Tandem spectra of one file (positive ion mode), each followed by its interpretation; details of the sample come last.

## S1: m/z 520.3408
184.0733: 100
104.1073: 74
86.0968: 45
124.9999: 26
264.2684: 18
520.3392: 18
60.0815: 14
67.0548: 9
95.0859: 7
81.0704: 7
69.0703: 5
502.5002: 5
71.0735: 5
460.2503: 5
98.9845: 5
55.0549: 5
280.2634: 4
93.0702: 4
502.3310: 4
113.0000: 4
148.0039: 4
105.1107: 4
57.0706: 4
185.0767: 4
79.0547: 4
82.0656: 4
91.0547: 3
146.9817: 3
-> Likely formula C26H50NO7P ([M+H]+, ion C26H51NO7P+). Eluted at 174 s.
Peaks: m/z 55.0549 C4H7+; m/z 60.0815 C3H10N+; m/z 67.0548 C5H7+; m/z 69.0703 C5H9+; m/z 81.0704 C6H9+; m/z 86.0968 C5H12N+; m/z 93.0702 C7H9+; m/z 95.0859 C7H11+; m/z 98.9845 H4O4P+; m/z 104.1073 C5H14NO+; m/z 113.0000 CH6O4P+; m/z 124.9999 C2H6O4P+; m/z 184.0733 C5H15NO4P+; m/z 264.2684 C18H34N+; m/z 280.2634 C18H34NO+; m/z 502.3310 C26H49NO6P+ loss of H2O; m/z 520.3392 precursor

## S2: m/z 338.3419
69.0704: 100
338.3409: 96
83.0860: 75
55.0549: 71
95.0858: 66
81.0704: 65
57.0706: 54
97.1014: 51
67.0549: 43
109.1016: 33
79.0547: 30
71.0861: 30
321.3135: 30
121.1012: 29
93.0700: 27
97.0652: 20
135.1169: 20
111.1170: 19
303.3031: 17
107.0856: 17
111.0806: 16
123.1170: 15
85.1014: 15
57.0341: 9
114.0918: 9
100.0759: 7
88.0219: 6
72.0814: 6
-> Composition C22H44NO+; not identified further. Eluted at 213 s.
Peaks: m/z 55.0549 C4H7+; m/z 57.0341 C3H5O+; m/z 57.0706 C4H9+; m/z 67.0549 C5H7+; m/z 69.0704 C5H9+; m/z 71.0861 C5H11+; m/z 72.0814 C4H10N+; m/z 79.0547 C6H7+; m/z 81.0704 C6H9+; m/z 83.0860 C6H11+; m/z 85.1014 C6H13+; m/z 93.0700 C7H9+; m/z 95.0858 C7H11+; m/z 97.0652 C6H9O+; m/z 97.1014 C7H13+; m/z 100.0759 C5H10NO+; m/z 107.0856 C8H11+; m/z 109.1016 C8H13+; m/z 111.0806 C7H11O+; m/z 111.1170 C8H15+; m/z 114.0918 C6H12NO+; m/z 121.1012 C9H13+; m/z 123.1170 C9H15+; m/z 135.1169 C10H15+; m/z 338.3409 precursor

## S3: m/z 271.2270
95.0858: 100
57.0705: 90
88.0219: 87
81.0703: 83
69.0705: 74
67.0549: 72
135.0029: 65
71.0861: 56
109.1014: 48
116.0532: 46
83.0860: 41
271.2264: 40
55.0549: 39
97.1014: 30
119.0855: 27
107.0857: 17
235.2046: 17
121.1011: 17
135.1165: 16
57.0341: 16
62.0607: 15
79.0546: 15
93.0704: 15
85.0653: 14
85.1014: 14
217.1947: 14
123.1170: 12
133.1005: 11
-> Composition C16H31O3+; not identified further. Eluted at 180 s.
Peaks: m/z 55.0549 C4H7+; m/z 57.0341 C3H5O+; m/z 57.0705 C4H9+; m/z 67.0549 C5H7+; m/z 69.0705 C5H9+; m/z 71.0861 C5H11+; m/z 79.0546 C6H7+; m/z 81.0703 C6H9+; m/z 83.0860 C6H11+; m/z 85.0653 C5H9O+; m/z 85.1014 C6H13+; m/z 93.0704 C7H9+; m/z 95.0858 C7H11+; m/z 97.1014 C7H13+; m/z 107.0857 C8H11+; m/z 109.1014 C8H13+; m/z 119.0855 C9H11+; m/z 121.1011 C9H13+; m/z 123.1170 C9H15+; m/z 133.1005 C10H13+; m/z 135.1165 C10H15+; m/z 217.1947 C16H25+ loss of 3 H2O; m/z 271.2264 precursor

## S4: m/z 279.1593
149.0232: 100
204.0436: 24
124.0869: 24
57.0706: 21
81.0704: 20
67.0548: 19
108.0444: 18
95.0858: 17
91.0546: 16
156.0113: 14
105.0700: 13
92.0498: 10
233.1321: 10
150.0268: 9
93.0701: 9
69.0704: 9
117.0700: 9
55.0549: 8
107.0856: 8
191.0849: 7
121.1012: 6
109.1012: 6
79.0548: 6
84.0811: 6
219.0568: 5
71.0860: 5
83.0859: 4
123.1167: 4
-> Composition C16H23O4+; not identified further. Eluted at 186 s.
Peaks: m/z 55.0549 C4H7+; m/z 57.0706 C4H9+; m/z 67.0548 C5H7+; m/z 69.0704 C5H9+; m/z 71.0860 C5H11+; m/z 79.0548 C6H7+; m/z 81.0704 C6H9+; m/z 83.0859 C6H11+; m/z 91.0546 C7H7+; m/z 93.0701 C7H9+; m/z 95.0858 C7H11+; m/z 105.0700 C8H9+; m/z 107.0856 C8H11+; m/z 109.1012 C8H13+; m/z 117.0700 C9H9+; m/z 121.1012 C9H13+; m/z 149.0232 C8H5O3+
Ranked candidates for C16H22O4 [M+H]+: 26% Dibutyl phthalate, CCCCOC(=O)c1ccccc1C(=O)OCCCC; 74% not listed

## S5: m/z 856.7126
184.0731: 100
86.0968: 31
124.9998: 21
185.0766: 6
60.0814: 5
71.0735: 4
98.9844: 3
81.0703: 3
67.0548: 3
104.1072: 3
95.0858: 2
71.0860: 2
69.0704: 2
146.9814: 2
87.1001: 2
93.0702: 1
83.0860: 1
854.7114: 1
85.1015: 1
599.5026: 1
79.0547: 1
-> Lipid: PC O-42:2 (C50H98NO7P, [M+H]+). Eluted at 232 s.
Peaks: m/z 60.0814 C3H10N+; m/z 86.0968 C5H12N+; m/z 124.9998 C2H6O4P+; m/z 184.0731 C5H15NO4P+

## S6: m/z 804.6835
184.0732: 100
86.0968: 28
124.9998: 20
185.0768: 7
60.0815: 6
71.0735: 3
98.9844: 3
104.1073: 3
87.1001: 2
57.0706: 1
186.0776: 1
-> ether phosphatidylcholine; PC O-38:0; C46H94NO7P; [M+H]+. Eluted at 196 s.
Peaks: m/z 60.0815 C3H10N+; m/z 86.0968 C5H12N+; m/z 124.9998 C2H6O4P+; m/z 184.0732 C5H15NO4P+

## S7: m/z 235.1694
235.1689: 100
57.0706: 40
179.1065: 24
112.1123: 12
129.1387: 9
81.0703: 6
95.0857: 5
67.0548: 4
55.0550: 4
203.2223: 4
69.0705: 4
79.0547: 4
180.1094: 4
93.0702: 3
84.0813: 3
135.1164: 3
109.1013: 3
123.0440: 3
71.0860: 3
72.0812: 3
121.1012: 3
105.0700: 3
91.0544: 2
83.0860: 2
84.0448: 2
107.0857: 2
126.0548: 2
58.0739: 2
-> Likely formula C15H22O2 ([M+H]+, ion C15H23O2+). Eluted at 180 s.
Peaks: m/z 55.0550 C4H7+; m/z 57.0706 C4H9+; m/z 67.0548 C5H7+; m/z 69.0705 C5H9+; m/z 71.0860 C5H11+; m/z 79.0547 C6H7+; m/z 81.0703 C6H9+; m/z 83.0860 C6H11+; m/z 91.0544 C7H7+; m/z 93.0702 C7H9+; m/z 95.0857 C7H11+; m/z 105.0700 C8H9+; m/z 107.0857 C8H11+; m/z 109.1013 C8H13+; m/z 121.1012 C9H13+; m/z 123.0440 C7H7O2+; m/z 135.1164 C10H15+; m/z 179.1065 C11H15O2+ loss of C4H8; m/z 235.1689 precursor
Ranked candidates for C15H22O2 [M+H]+: 44% 3,5-Di-tert-butylbenzoic acid, CC(C)(C)c1cc(C(=O)O)cc(C(C)(C)C)c1; 14% 3,5-Ditert-butyl-4-hydroxybenzaldehyde, CC(C)(C)c1cc(C=O)cc(C(C)(C)C)c1O; 13% 3,5-Di-tert-butylsalicylaldehyde, CC(C)(C)c1cc(C=O)c(O)c(C(C)(C)C)c1; 4% 4,6-ditert-butyl-1,3-benzodioxole, CC(C)(C)c1cc2c(c(C(C)(C)C)c1)OCO2; 4% 5,6-ditert-butyl-1,3-benzodioxole, CC(C)(C)c1cc2c(cc1C(C)(C)C)OCO2; 21% not listed

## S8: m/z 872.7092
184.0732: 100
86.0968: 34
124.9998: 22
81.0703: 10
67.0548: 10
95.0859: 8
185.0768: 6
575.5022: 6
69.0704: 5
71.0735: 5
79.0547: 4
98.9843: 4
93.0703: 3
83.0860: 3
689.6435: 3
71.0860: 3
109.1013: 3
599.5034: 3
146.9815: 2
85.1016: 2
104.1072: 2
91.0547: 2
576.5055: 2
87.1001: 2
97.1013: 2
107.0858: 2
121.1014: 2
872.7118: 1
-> Likely formula C50H98NO8P ([M+H]+, ion C50H99NO8P+). Eluted at 215 s.
Peaks: m/z 67.0548 C5H7+; m/z 69.0704 C5H9+; m/z 81.0703 C6H9+; m/z 86.0968 C5H12N+; m/z 95.0859 C7H11+; m/z 124.9998 C2H6O4P+; m/z 184.0732 C5H15NO4P+; m/z 872.7118 precursor

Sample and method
MS platform: Q Exactive Plus
Run type: blank
Method: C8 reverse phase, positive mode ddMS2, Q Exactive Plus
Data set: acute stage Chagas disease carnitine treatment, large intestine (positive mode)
